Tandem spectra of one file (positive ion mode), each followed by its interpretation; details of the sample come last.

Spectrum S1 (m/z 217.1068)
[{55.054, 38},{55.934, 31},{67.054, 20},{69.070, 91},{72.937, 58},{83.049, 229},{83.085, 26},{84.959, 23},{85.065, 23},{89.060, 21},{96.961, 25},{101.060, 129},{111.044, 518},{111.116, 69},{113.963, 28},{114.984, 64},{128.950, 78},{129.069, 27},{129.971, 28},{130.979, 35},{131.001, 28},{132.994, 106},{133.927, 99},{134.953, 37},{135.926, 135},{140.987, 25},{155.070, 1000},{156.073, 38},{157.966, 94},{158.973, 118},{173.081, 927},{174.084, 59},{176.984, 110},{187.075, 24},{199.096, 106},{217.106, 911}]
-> Ion formula C10H17O5+; adduct and structure open. Retention 867 s.
Peak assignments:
- 69.070: C5H9+ (C5H8O5 lost)
- 83.049: C5H7O+ (C5H10O4 lost)
- 101.060: C5H9O2+ (C5H8O3 lost)
- 111.044: C6H7O2+ (C4H10O3 lost)
- 111.116: C8H15+ (C2H2O5 lost)
- 155.070: C8H11O3+ (C2H6O2 lost)
- 173.081: C8H13O4+ (C2H4O lost)
- 199.096: C10H15O4+ (H2O lost)
- 217.106: C10H17O5+ (precursor)

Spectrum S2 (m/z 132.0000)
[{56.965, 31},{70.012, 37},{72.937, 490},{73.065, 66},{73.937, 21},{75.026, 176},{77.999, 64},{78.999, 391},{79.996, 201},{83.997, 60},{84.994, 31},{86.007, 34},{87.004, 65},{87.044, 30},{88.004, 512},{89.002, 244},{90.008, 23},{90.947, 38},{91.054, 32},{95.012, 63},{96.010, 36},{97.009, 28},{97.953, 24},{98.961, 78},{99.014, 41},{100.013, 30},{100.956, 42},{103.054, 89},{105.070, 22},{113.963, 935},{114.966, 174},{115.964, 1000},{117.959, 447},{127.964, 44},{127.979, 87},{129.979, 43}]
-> Unknown. Retention 877 s.

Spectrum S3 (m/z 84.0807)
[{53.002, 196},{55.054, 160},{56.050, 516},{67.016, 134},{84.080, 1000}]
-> Ion formula C5H10N+; adduct and structure open. Retention 866 s.
Possible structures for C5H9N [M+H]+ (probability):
- Pentanenitrile, CCCCC#N: 16%
- 2-ethenylazetidine, C=CC1CCN1: 4%
- 2-Methylbutyronitrile, CCC(C)C#N: 4%
- 1-methyl-1-azaspiro[2.2]pentane, CN1CC12CC2: 4%
- Tetrahydropyridine, C1=CNCCC1: 4%
- other: 68%
Peak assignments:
- 55.054: C4H7+ (CH3N lost)
- 56.050: C3H6N+ (C2H4 lost)
- 84.080: C5H10N+ (precursor)

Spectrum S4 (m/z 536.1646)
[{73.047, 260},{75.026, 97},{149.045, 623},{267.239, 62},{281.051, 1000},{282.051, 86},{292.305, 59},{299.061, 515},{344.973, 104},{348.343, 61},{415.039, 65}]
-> Unknown. Retention 875 s.

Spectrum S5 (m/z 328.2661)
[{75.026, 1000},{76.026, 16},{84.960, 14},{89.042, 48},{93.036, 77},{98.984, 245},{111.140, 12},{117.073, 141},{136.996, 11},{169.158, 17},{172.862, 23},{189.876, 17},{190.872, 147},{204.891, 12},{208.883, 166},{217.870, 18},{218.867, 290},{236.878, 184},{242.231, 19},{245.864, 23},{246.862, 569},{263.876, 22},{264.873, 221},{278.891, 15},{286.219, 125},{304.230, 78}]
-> Unassigned. Retention 867 s.

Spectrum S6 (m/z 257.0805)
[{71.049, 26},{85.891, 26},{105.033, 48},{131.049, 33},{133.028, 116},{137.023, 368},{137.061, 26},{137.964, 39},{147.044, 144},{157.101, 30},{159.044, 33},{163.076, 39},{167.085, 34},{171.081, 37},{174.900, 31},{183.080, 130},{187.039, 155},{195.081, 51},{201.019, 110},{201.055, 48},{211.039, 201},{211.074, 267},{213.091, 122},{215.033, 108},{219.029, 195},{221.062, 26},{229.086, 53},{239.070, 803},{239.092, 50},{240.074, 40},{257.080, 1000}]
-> Ion formula C15H13O4+; adduct and structure open. Retention 867 s.
Peak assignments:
- 105.033: C7H5O+ (C8H8O3 lost)
- 131.049: C9H7O+ (C6H6O3 lost)
- 133.028: C8H5O2+ (C7H8O2 lost)
- 137.023: C7H5O3+ (C8H8O lost)
- 147.044: C9H7O2+ (C6H6O2 lost)
- 159.044: C10H7O2+ (C5H6O2 lost)
- 167.085: C13H11+ (C2H2O4 lost)
- 171.081: C12H11O+ (C3H2O3 lost)
- 183.080: C13H11O+ (C2H2O3 lost)
- 187.039: C11H7O3+ (C4H6O lost)
- 195.081: C14H11O+ (CH2O3 lost)
- 201.055: C12H9O3+ (C3H4O lost)
- 211.039: C13H7O3+ (C2H6O lost)
- 211.074: C14H11O2+ (CH2O2 lost)
- 213.091: C14H13O2+ (CO2 lost)
- 215.033: C12H7O4+ (C3H6 lost)
- 229.086: C14H13O3+ (CO lost)
- 239.070: C15H11O3+ (H2O lost)
- 257.080: C15H13O4+ (precursor)

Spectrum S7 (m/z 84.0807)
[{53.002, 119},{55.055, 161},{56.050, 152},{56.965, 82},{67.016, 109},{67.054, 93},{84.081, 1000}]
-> Ion formula C5H10N+; adduct and structure open. Retention 877 s.
Peak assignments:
- 55.055: C4H7+ (CH3N lost)
- 56.050: C3H6N+ (C2H4 lost)
- 67.054: C5H7+ (NH3 lost)
- 84.081: C5H10N+ (precursor)

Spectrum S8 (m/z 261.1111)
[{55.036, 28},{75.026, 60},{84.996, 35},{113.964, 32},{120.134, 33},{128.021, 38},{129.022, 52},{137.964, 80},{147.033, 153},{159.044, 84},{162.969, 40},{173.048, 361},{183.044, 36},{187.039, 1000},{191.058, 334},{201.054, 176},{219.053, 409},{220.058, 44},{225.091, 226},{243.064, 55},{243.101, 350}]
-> Likely formula C15H16O4 ([M+H]+, ion C15H17O4+). Retention 876 s.
Peak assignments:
- 159.044: C10H7O2+ (C5H10O2 lost)
- 187.039: C11H7O3+ (C4H10O lost)
- 201.054: C12H9O3+ (C3H8O lost)
- 225.091: C15H13O2+ (2 H2O lost)
- 243.101: C15H15O3+ (H2O lost)

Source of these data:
The study covers: Bacteria, Fungi
Mass spectrometer: Q Exactive Plus
Extract: 50% methanol soak
Method: reverse phase LC-MS/MS, Q Exactive Plus
Material: wood shavings extract
Data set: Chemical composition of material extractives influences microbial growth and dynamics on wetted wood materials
Keywords: metabolomics, built environment, wood
